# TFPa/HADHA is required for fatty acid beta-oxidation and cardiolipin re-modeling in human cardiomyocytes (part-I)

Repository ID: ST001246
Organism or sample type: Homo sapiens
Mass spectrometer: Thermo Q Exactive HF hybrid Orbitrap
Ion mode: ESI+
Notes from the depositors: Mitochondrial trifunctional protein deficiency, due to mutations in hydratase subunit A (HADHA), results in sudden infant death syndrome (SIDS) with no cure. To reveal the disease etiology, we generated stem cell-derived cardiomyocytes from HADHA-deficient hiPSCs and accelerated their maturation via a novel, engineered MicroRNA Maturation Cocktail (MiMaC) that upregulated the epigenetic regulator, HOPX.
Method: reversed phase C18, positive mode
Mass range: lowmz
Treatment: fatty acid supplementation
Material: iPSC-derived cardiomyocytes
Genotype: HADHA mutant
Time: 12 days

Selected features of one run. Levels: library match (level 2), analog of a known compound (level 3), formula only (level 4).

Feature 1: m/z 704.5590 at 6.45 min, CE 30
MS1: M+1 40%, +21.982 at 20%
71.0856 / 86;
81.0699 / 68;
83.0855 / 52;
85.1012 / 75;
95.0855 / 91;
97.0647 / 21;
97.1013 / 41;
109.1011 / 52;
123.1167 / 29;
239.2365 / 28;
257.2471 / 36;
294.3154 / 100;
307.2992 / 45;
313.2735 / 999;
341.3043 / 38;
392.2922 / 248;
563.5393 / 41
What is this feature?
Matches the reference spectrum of PE O-34:1: C39H78NO7P, ion [M+H]+. Sum composition; the individual chains are not resolved.
Fragment ions: m/z 392.2922 C20H43NO4P+; m/z 341.3043 C21H41O3+; m/z 313.2735 C19H37O3+; m/z 294.3154 C20H40N+; m/z 257.2471 C16H33O2+; m/z 239.2365 C16H31O+; m/z 123.1167 C9H15+; m/z 109.1011 C8H13+; m/z 97.1013 C7H13+; m/z 95.0855 C7H11+

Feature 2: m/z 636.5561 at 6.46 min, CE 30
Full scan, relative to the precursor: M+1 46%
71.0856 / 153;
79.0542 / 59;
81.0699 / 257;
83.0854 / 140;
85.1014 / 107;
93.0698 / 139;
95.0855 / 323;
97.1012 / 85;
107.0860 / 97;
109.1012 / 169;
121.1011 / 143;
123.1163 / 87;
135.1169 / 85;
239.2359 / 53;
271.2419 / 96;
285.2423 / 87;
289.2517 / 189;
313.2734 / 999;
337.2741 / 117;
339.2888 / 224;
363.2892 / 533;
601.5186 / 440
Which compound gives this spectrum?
DG 16:0_20:3, C39H70O5, [M+NH4]+; diacylglycerol by its class-specific fragments.
Fragment ions: m/z 601.5186 C39H69O4+ (loss of H2O + NH3); m/z 363.2892 C23H39O3+; m/z 339.2888 C21H39O3+; m/z 337.2741 C21H37O3+; m/z 313.2734 C19H37O3+; m/z 289.2517 C20H33O+; m/z 285.2423 C17H33O3+; m/z 271.2419 C20H31+; m/z 239.2359 C16H31O+; m/z 135.1169 C10H15+; m/z 123.1163 C9H15+; m/z 121.1011 C9H13+; m/z 109.1012 C8H13+; m/z 107.0860 C8H11+; m/z 97.1012 C7H13+; m/z 95.0855 C7H11+; m/z 93.0698 C7H9+; m/z 85.1014 C6H13+; m/z 83.0854 C6H11+; m/z 81.0699 C6H9+; m/z 79.0542 C6H7+; m/z 71.0856 C5H11+

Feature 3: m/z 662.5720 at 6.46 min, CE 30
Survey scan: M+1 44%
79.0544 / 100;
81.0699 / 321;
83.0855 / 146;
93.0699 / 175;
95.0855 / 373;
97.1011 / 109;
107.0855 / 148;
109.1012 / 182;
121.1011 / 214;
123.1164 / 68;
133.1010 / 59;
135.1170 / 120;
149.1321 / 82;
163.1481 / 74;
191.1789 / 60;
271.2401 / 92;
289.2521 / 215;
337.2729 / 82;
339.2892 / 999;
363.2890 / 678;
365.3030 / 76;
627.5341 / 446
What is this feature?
Level 3: DG 18:1_20:3 | C41H72O5 | [M+NH4]+.
Fragment ions: m/z 627.5341 C41H71O4+ (loss of H2O + NH3); m/z 363.2890 C23H39O3+; m/z 339.2892 C21H39O3+; m/z 337.2729 C21H37O3+; m/z 289.2521 C20H33O+; m/z 191.1789 C14H23+; m/z 163.1481 C12H19+; m/z 149.1321 C11H17+; m/z 135.1170 C10H15+; m/z 133.1010 C10H13+; m/z 123.1164 C9H15+; m/z 121.1011 C9H13+; m/z 109.1012 C8H13+; m/z 107.0855 C8H11+; m/z 97.1011 C7H13+; m/z 95.0855 C7H11+; m/z 93.0699 C7H9+; m/z 83.0855 C6H11+; m/z 81.0699 C6H9+; m/z 79.0544 C6H7+

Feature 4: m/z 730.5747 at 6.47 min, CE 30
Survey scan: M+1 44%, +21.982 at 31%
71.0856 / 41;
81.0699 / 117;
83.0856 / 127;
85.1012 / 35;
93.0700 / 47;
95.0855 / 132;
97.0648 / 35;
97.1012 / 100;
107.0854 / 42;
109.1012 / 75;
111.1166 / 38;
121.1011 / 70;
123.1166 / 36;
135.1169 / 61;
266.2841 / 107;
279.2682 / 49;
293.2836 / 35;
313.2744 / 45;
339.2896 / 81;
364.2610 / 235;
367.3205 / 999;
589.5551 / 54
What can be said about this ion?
Lipid PE O-36:2 (C41H80NO7P, [M+H]+); chains and positions are not fixed. (p = 0.97).
Fragment ions: m/z 589.5551 C39H73O3+; m/z 367.3205 C23H43O3+; m/z 364.2610 C18H39NO4P+; m/z 339.2896 C21H39O3+; m/z 313.2744 C19H37O3+; m/z 279.2682 C19H35O+; m/z 266.2841 C18H36N+; m/z 135.1169 C10H15+; m/z 121.1011 C9H13+; m/z 109.1012 C8H13+; m/z 107.0854 C8H11+; m/z 97.1012 C7H13+; m/z 95.0855 C7H11+; m/z 93.0700 C7H9+; m/z 83.0856 C6H11+; m/z 81.0699 C6H9+; m/z 71.0856 C5H11+

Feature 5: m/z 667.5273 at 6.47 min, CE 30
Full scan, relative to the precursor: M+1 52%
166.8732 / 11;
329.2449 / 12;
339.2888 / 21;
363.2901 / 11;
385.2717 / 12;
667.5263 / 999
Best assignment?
C41H72NaO5+; most likely C41H72O5 as [M+Na]+. No structure assigned. (p = 0.92).
Fragment ions: m/z 667.5263 C41H72NaO5+ precursor; m/z 385.2717 C23H38NaO3+; m/z 363.2901 C23H39O3+; m/z 339.2888 C21H39O3+; m/z 329.2449 C20H34NaO2+
